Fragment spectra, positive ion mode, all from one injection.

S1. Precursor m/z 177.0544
91.054 <21>
103.054 <49> C8H7+ (loss of C2H2O3)
105.070 <309> C8H9+ (loss of C2O3)
118.065 <40>
119.049 <40>
121.065 <25>
131.049 <590> C9H7O+ (loss of CH2O2)
132.044 <93>
132.053 <25>
132.081 <198>
133.065 <999> C9H9O+ (loss of CO2)
134.068 <62>
142.065 <23>
147.044 <84> C9H7O2+ (loss of CH2O)
148.084 <28>
149.059 <211> C9H9O2+ (loss of CO)
150.091 <27>
159.044 <162> C10H7O2+ (loss of H2O)
160.075 <737>
177.054 <263> precursor
Call: The ion is C10H9O3+. Elutes at 1.7 min.

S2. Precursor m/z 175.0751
86.096 <35>
91.054 <12>
119.085 <20> C9H11+ (loss of C2O2)
129.070 <20> C10H9+ (loss of CH2O2)
132.102 <10>
147.044 <13>
147.080 <383> C10H11O+ (loss of CO)
148.084 <30>
157.064 <64> C11H9O+ (loss of H2O)
160.052 <130> C10H8O2+•
161.055 <10>
175.075 <999> precursor
Call: The ion is C11H11O2+. Elutes at 1.7 min.

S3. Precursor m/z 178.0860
58.065 <32>
91.054 <30>
105.070 <113> C8H9+ (loss of C2H3NO2)
106.073 <23>
118.065 <55> C8H8N+ (loss of C2H4O2)
119.049 <81> C8H7O+ (loss of C2H5NO)
131.049 <170> C9H7O+ (loss of CH5NO)
132.044 <122> C8H6NO+ (loss of C2H6O)
132.053 <37>
132.081 <277> C9H10N+ (loss of CH2O2)
133.065 <312> C9H9O+ (loss of CH3NO)
134.068 <75>
142.065 <30>
147.044 <26>
149.059 <74> C9H9O2+ (loss of CH3N)
150.091 <35>
159.044 <42>
160.075 <999> C10H10NO+ (loss of H2O)
161.059 <576> C10H9O2+ (loss of NH3)
178.086 <319> precursor
Call: The ion is C10H12NO2+. Elutes at 1.7 min.
Structure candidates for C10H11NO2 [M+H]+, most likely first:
  5-Hydroxytryptophol, OCCc1c[nH]c2ccc(O)cc12 0.11
  2-(1H-indol-3-yl)ethane-1,1-diol, OC(O)Cc1c[nH]c2ccccc12 0.04
  other 0.85

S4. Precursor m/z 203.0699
129.070 <35>
157.064 <221> C11H9O+ (loss of CH2O2)
185.059 <999> C12H9O2+ (loss of H2O)
186.063 <70>
186.090 <22>
203.070 <262> precursor
Call: The ion is C12H11O3+. Elutes at 1.7 min.

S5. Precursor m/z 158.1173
55.054 <45> C4H7+ (loss of C4H9NO2)
57.070 <12> C4H9+ (loss of C4H7NO2)
58.065 <21> C3H8N+ (loss of C5H8O2)
67.054 <14> C5H7+ (loss of C3H9NO2)
69.070 <40> C5H9+ (loss of C3H7NO2)
70.065 <12> C4H8N+ (loss of C4H8O2)
71.049 <13> C4H7O+ (loss of C4H9NO)
71.085 <39> C5H11+ (loss of C3H5NO2)
72.081 <12> C4H10N+ (loss of C4H6O2)
81.070 <38> C6H9+ (loss of C2H7NO2)
84.044 <18> C4H6NO+ (loss of C4H10O)
85.065 <12> C5H9O+ (loss of C3H7NO)
86.096 <14> C5H12N+ (loss of C3H4O2)
88.039 <17> C3H6NO2+ (loss of C5H10)
93.070 <12> C7H9+ (loss of CH7NO2)
95.085 <121> C7H11+ (loss of CH5NO2)
97.065 <28> C6H9O+ (loss of C2H7NO)
97.101 <45> C7H13+ (loss of CH3NO2)
98.060 <20> C5H8NO+ (loss of C3H8O)
98.096 <50> C6H12N+ (loss of C2H4O2)
99.044 <25> C5H7O2+ (loss of C3H9N)
99.080 <31> C6H11O+ (loss of C2H5NO)
111.080 <13> C7H11O+ (loss of CH5NO)
112.076 <22> C6H10NO+ (loss of C2H6O)
112.112 <15> C7H14N+ (loss of CH2O2)
113.059 <19> C6H9O2+ (loss of C2H7N)
123.080 <35> C8H11O+ (loss of H2O + NH3)
123.117 <15>
125.002 <21>
128.062 <11>
128.950 <11>
131.049 <35>
131.085 <19>
140.107 <94> C8H14NO+ (loss of H2O)
141.091 <27> C8H13O2+ (loss of NH3)
158.117 <999> precursor
Call: The ion is C8H16NO2+. Elutes at 1.7 min.

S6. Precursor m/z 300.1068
69.033 <73> C4H5O+
85.028 <514> C4H5O2+
86.096 <39>
89.060 <46> C4H9O2+
97.028 <122> C5H5O2+
109.028 <50> C6H5O2+ (loss of C7H13NO5)
110.096 <315> C7H12N+ (loss of C6H6O7)
116.070 <92> C5H10NO2+ (loss of C8H8O5)
120.044 <999> C7H6NO+ (loss of C6H12O6)
122.027 <110>
127.039 <137> C6H7O3+ (loss of C7H11NO4)
130.065 <63> C9H8N+ (loss of C4H10O7)
132.044 <62> C8H6NO+ (loss of C5H12O6)
134.060 <61> C8H8NO+ (loss of C5H10O6)
138.055 <789> C7H8NO2+ (loss of C6H10O5)
139.058 <40>
145.049 <55> C6H9O4+ (loss of C7H9NO3)
149.059 <168> C9H9O2+ (loss of C4H9NO5)
154.086 <307> C8H12NO2+ (loss of C5H6O5)
156.102 <91> C8H14NO2+ (loss of C5H4O5)
162.055 <121> C9H8NO2+ (loss of C4H10O5)
163.039 <72> C9H7O3+ (loss of C4H11NO4)
179.070 <98> C10H11O3+ (loss of C3H7NO4)
180.065 <89> C9H10NO3+ (loss of C4H8O4)
182.081 <219> C9H12NO3+ (loss of C4H6O4)
198.055 <247> C12H8NO2+ (loss of CH10O5)
216.065 <51> C12H10NO3+ (loss of CH8O4)
228.065 <56> C13H10NO3+ (loss of H8O4)
246.076 <52> C13H12NO4+ (loss of 3 H2O)
253.154 <105>
255.170 <210>
256.173 <41>
257.080 <92>
259.021 <101>
264.086 <134> C13H14NO5+ (loss of 2 H2O)
281.100 <48>
Call: Ion C13H18NO7+, likely [M+H]+ of C13H17NO7; structure open. Elutes at 1.7 min.
Structure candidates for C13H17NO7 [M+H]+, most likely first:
  O=C(O)c1ccccc1NC1OC(CO)C(O)C(O)C1O 0.32
  anthraniloyl-O-glucose, Nc1ccccc1C(=O)OC1OC(CO)C(O)C(O)C1O 0.11
  other 0.57

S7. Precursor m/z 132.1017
69.070 <50> C5H9+ (loss of CH5NO2)
86.096 <999> C5H12N+ (loss of CH2O2)
87.100 <44>
105.070 <115>
132.102 <34> precursor
Call: Ion C6H14NO2+, likely [M+H]+ of C6H13NO2; structure open. Class: Carboxylic acids and derivatives. Elutes at 1.7 min.
Structure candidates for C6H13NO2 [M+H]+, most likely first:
  Leucine, CC(C)CC(N)C(=O)O 0.31
  Isoleucine, CCC(C)C(N)C(=O)O 0.05
  other 0.64

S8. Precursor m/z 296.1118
55.054 <44> C4H7+
56.050 <40> C3H6N+
67.054 <48> C5H7+
69.070 <42> C5H9+
71.085 <58> C5H11+
72.081 <95> C4H10N+
74.060 <62> C3H8NO+
81.070 <82> C6H9+
83.085 <37>
86.096 <59> C5H12N+
91.054 <42> C7H7+
95.085 <78> C7H11+
99.080 <51> C6H11O+ (loss of C8H7NO5)
102.055 <263> C4H8NO2+ (loss of C10H10O4)
107.085 <40> C8H11+ (loss of C6H7NO6)
109.101 <43> C8H13+ (loss of C6H5NO6)
118.086 <187> C5H12NO2+ (loss of C9H6O4)
119.049 <41> C8H7O+ (loss of C6H11NO5)
120.065 <247> C4H10NO3+ (loss of C10H8O3)
120.079 <38>
133.065 <52> C9H9O+ (loss of C5H9NO5)
135.044 <959> C8H7O2+ (loss of C6H11NO4)
136.047 <57>
136.075 <999> C8H10NO+ (loss of C6H8O5)
137.079 <113>
149.059 <157> C9H9O2+ (loss of C5H9NO4)
179.070 <42> C10H11O3+ (loss of C4H7NO3)
195.113 <86>
196.096 <51> C10H14NO3+ (loss of C4H4O3)
231.099 <80>
232.102 <129>
241.085 <45>
277.215 <62>
278.103 <49> C14H16NO5+ (loss of H2O)
279.232 <56>
296.112 <92> precursor
Call: Ion C14H18NO6+, likely [M+H]+ of C14H17NO6; structure open. Elutes at 1.8 min.
Structure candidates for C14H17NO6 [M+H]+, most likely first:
  CC(O)C(NC(=O)CCc1ccc2c(c1)OCO2)C(=O)O 0.28
  other 0.72

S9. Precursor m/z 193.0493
119.049 <50> C8H7O+ (loss of C2H2O3)
131.049 <28>
135.044 <23>
137.083 <39>
147.044 <999> C9H7O2+ (loss of CH2O2)
148.047 <49>
149.059 <39>
151.039 <195> C8H7O3+ (loss of C2H2O)
165.054 <23>
174.054 <101>
174.100 <22>
174.127 <71>
175.039 <104> C10H7O3+ (loss of H2O)
176.070 <25>
193.049 <354> precursor
Call: Ion C10H9O4+, likely [M+H]+ of C10H8O4; structure open. Elutes at 1.8 min.

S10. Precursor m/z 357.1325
117.070 <37>
133.065 <55> C9H9O+
145.065 <377> C10H9O+
146.068 <24>
149.059 <678> C9H9O2+
150.063 <38>
161.059 <348> C10H9O2+ (loss of C10H12O4)
162.063 <20>
173.059 <331> C11H9O2+ (loss of C9H12O4)
174.063 <22>
179.070 <170> C10H11O3+ (loss of C10H10O3)
191.070 <999> C11H11O3+ (loss of C9H10O3)
192.073 <64>
209.080 <29>
309.112 <32>
321.112 <51> C20H17O4+ (loss of 2 H2O)
339.122 <129> C20H19O5+ (loss of H2O)
Call: The ion is C20H21O6+. Elutes at 1.9 min.

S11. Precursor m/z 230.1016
57.070 <234> C4H9+ (loss of C6H7NO5)
67.054 <24>
69.070 <32>
70.065 <27>
81.070 <24>
85.065 <75> C5H9O+ (loss of C5H7NO4)
86.096 <56> C5H12N+ (loss of C5H4O5)
95.085 <47> C7H11+ (loss of C3H5NO5)
97.065 <40>
99.080 <23>
100.039 <238> C4H6NO2+ (loss of C6H10O3)
109.101 <24>
113.023 <52> C5H5O3+ (loss of C5H11NO2)
123.080 <73> C8H11O+ (loss of C2H5NO4)
124.075 <23>
128.034 <115> C5H6NO3+ (loss of C5H10O2)
130.065 <25>
137.023 <32>
138.091 <33>
141.091 <999> C8H13O2+ (loss of C2H3NO3)
142.094 <36>
151.075 <53> C9H11O2+ (loss of CH5NO3)
158.096 <162>
166.086 <146> C9H12NO2+ (loss of CH2O2 + H2O)
167.070 <32>
168.081 <25>
169.086 <69> C9H13O3+ (loss of CH3NO2)
184.096 <240> C9H14NO3+ (loss of CH2O2)
185.059 <36>
188.070 <56>
193.085 <26>
194.081 <377> C10H12NO3+ (loss of 2 H2O)
212.091 <248> C10H14NO4+ (loss of H2O)
213.102 <123>
214.086 <56>
230.102 <80> precursor
Call: Ion C10H16NO5+, likely [M+H]+ of C10H15NO5; structure open. Elutes at 2.0 min.

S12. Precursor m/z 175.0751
119.085 <18> C9H11+ (loss of C2O2)
129.070 <24> C10H9+ (loss of CH2O2)
147.080 <393> C10H11O+ (loss of CO)
148.084 <30>
157.065 <71> C11H9O+ (loss of H2O)
160.052 <137> C10H8O2+•
161.055 <10>
175.075 <999> precursor
Call: The ion is C11H11O2+. Elutes at 2.0 min.

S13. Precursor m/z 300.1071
57.034 <22>
61.028 <27>
69.033 <77> C4H5O+
81.033 <21>
85.028 <511> C4H5O2+
97.028 <115> C5H5O2+
99.044 <23>
103.039 <30>
109.028 <52> C6H5O2+ (loss of C7H13NO5)
115.039 <20>
120.044 <999> C7H6NO+ (loss of C6H12O6)
121.048 <42>
127.039 <146> C6H7O3+ (loss of C7H11NO4)
132.044 <61> C8H6NO+ (loss of C5H12O6)
134.060 <73> C8H8NO+ (loss of C5H10O6)
138.055 <754> C7H8NO2+ (loss of C6H10O5)
139.058 <32>
145.049 <56> C6H9O4+ (loss of C7H9NO3)
162.055 <125> C9H8NO2+ (loss of C4H10O5)
180.065 <90> C9H10NO3+ (loss of C4H8O4)
198.055 <259> C12H8NO2+ (loss of CH10O5)
200.070 <23>
216.065 <48> C12H10NO3+ (loss of CH8O4)
228.065 <53> C13H10NO3+ (loss of H8O4)
246.076 <56> C13H12NO4+ (loss of 3 H2O)
259.057 <59>
264.086 <136> C13H14NO5+ (loss of 2 H2O)
281.099 <23>
282.097 <27>
Call: Ion C13H18NO7+, likely [M+H]+ of C13H17NO7; structure open. Elutes at 2.0 min.
Structure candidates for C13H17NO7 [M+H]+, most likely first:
  O=C(O)c1ccccc1NC1OC(CO)C(O)C(O)C1O 0.36
  anthraniloyl-O-glucose, Nc1ccccc1C(=O)OC1OC(CO)C(O)C(O)C1O 0.05
  other 0.59

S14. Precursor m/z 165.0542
67.055 <27>
69.034 <20>
79.054 <27>
81.070 <55> C6H9+ (loss of C3O3)
91.054 <60> C7H7+ (loss of C2H2O3)
93.070 <33>
95.049 <52> C6H7O+ (loss of C3H2O2)
95.085 <30>
105.070 <77>
107.049 <24>
109.065 <290> C7H9O+ (loss of C2O2)
109.101 <27>
113.963 <30>
119.049 <311> C8H7O+ (loss of CH2O2)
119.085 <110>
120.081 <268>
121.101 <21>
123.044 <87> C7H7O2+ (loss of C2H2O)
123.080 <29>
124.039 <37>
124.076 <27>
131.974 <27>
133.028 <33>
136.075 <37>
136.084 <43>
137.060 <466> C8H9O2+ (loss of CO)
137.096 <58>
138.064 <25>
146.059 <76>
147.044 <999> C9H7O2+ (loss of H2O)
147.080 <61>
147.091 <22>
147.116 <30>
148.048 <55>
155.070 <27>
165.054 <518> precursor
Call: Precursor ion composition C9H9O3+; no structure assigned. Elutes at 2.1 min.

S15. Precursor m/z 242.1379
62.060 <50>
69.033 <52> C4H5O+ (loss of C8H15NO3)
75.044 <65> C3H7O2+ (loss of C9H13NO2)
81.070 <58> C6H9+ (loss of C6H11NO4)
86.096 <78>
100.076 <97>
101.060 <64> C5H9O2+ (loss of C7H11NO2)
102.091 <314>
123.117 <113> C9H15+ (loss of C3H5NO4)
133.065 <999> C9H9O+ (loss of C3H11NO3)
134.068 <50>
135.080 <174> C9H11O+ (loss of C3H9NO3)
137.096 <51> C9H13O+ (loss of C3H7NO3)
142.050 <82>
143.085 <83> C11H11+ (loss of CH9NO4)
145.065 <92> C10H9O+ (loss of C2H11NO3)
147.080 <68> C10H11O+ (loss of C2H9NO3)
161.096 <68> C11H13O+ (loss of CH7NO3)
163.075 <94> C10H11O2+ (loss of C2H9NO2)
165.091 <50> C10H13O2+ (loss of C2H7NO2)
167.070 <67> C9H11O3+ (loss of C3H9NO)
169.086 <171> C9H13O3+ (loss of C3H7NO)
171.080 <406> C12H11O+ (loss of H9NO3)
181.085 <110> C10H13O3+ (loss of C2H7NO)
183.102 <70> C10H15O3+ (loss of C2H5NO)
184.097 <96> C9H14NO3+ (loss of C3H6O)
189.091 <164> C12H13O2+ (loss of 2 H2O + NH3)
195.113 <52>
196.096 <214> C10H14NO3+ (loss of C2H6O)
197.129 <85>
201.052 <149>
207.102 <57> C12H15O3+ (loss of H2O + NH3)
209.092 <90>
213.123 <57>
224.091 <95>
225.112 <79> C12H17O4+ (loss of NH3)
Call: The ion is C12H20NO4+. Elutes at 2.1 min.

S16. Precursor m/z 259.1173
55.018 <82> C3H3O+
107.085 <111> C8H11+ (loss of C4H8O6)
135.080 <999> C9H11O+ (loss of C3H8O5)
137.096 <199> C9H13O+ (loss of C3H6O5)
145.065 <94> C10H9O+ (loss of C2H10O5)
147.080 <160> C10H11O+ (loss of C2H8O5)
149.060 <221> C9H9O2+ (loss of C3H10O4)
149.096 <218> C10H13O+ (loss of C2H6O5)
153.054 <103> C8H9O3+ (loss of C4H10O3)
153.091 <210> C9H13O2+ (loss of C3H6O4)
163.075 <856> C10H11O2+ (loss of C2H8O4)
165.091 <214> C10H13O2+ (loss of C2H6O4)
167.106 <222> C10H15O2+ (loss of C2H4O4)
171.002 <100>
177.091 <96> C11H13O2+ (loss of CH6O4)
181.086 <462> C10H13O3+ (loss of C2H6O3)
191.070 <215> C11H11O3+ (loss of CH8O3)
193.086 <265> C11H13O3+ (loss of CH6O3)
195.101 <836> C11H15O3+ (loss of CH2O2 + H2O)
199.098 <125>
200.107 <321>
201.052 <165>
203.070 <186>
205.017 <93>
209.081 <181> C11H13O4+ (loss of CH6O2)
213.112 <108> C11H17O4+ (loss of CH2O2)
219.063 <470>
222.073 <157>
223.028 <301>
223.096 <210> C12H15O4+ (loss of 2 H2O)
225.112 <181>
231.065 <486>
235.027 <169>
240.083 <78>
241.107 <493> C12H17O5+ (loss of H2O)
253.038 <87>
Call: Ion C12H19O6+, likely [M+H]+ of C12H18O6; structure open. Elutes at 2.1 min.

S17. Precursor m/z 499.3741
81.070 <24>
84.081 <82> C5H10N+
102.091 <75> C5H12NO+
116.107 <999> C6H14NO+
117.110 <36>
123.117 <96> C9H15+
142.123 <60> C8H16NO+
162.076 <22>
184.169 <288> C11H22NO+
198.185 <47> C12H24NO+
202.107 <67> C9H16NO4+
220.989 <24>
302.195 <78> C15H28NO5+ (loss of C12H23NO)
322.059 <68>
324.216 <27>
359.254 <20>
387.029 <28>
399.285 <98> C21H39N2O5+ (loss of C6H12O)
405.041 <43>
435.050 <21>
441.029 <20>
499.373 <845> precursor
Call: Ion C27H51N2O6+, likely [M+H]+ of C27H50N2O6; structure open. Elutes at 2.1 min.

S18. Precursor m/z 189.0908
91.054 <29>
97.101 <28>
105.070 <32>
107.049 <46> C7H7O+ (loss of C5H6O)
117.070 <21>
119.049 <32>
120.081 <126>
125.096 <34>
128.062 <27>
131.049 <26>
133.065 <115> C9H9O+ (loss of C3H4O)
133.101 <36>
143.085 <84> C11H11+ (loss of CH2O2)
145.065 <237> C10H9O+ (loss of C2H4O)
146.069 <42>
147.044 <999> C9H7O2+ (loss of C3H6)
147.080 <131> C10H11O+ (loss of C2H2O)
148.048 <64>
149.023 <28>
149.059 <59> C9H9O2+ (loss of C3H4)
159.080 <31>
160.084 <69>
161.059 <67> C10H9O2+ (loss of C2H4)
161.096 <492> C11H13O+ (loss of CO)
162.054 <55>
162.100 <41>
171.080 <119> C12H11O+ (loss of H2O)
172.112 <54>
189.091 <366> precursor
Call: Formula only (level 4): ion C12H13O2+; adduct uncertain. Co-elutes with S15, which gives this ion as a fragment: possibly formed in the source. Elutes at 2.2 min.

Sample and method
Sample origin: Alternaria
MS platform: Q Exactive
Preparation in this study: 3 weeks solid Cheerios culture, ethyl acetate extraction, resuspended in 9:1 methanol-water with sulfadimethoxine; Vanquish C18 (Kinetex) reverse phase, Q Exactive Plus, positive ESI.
Material: fungal culture extract
Extract: ethyl acetate
Time: 3 weeks
Method: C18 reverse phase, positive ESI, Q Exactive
Title: Chemical and Genetic Fungal Diversity
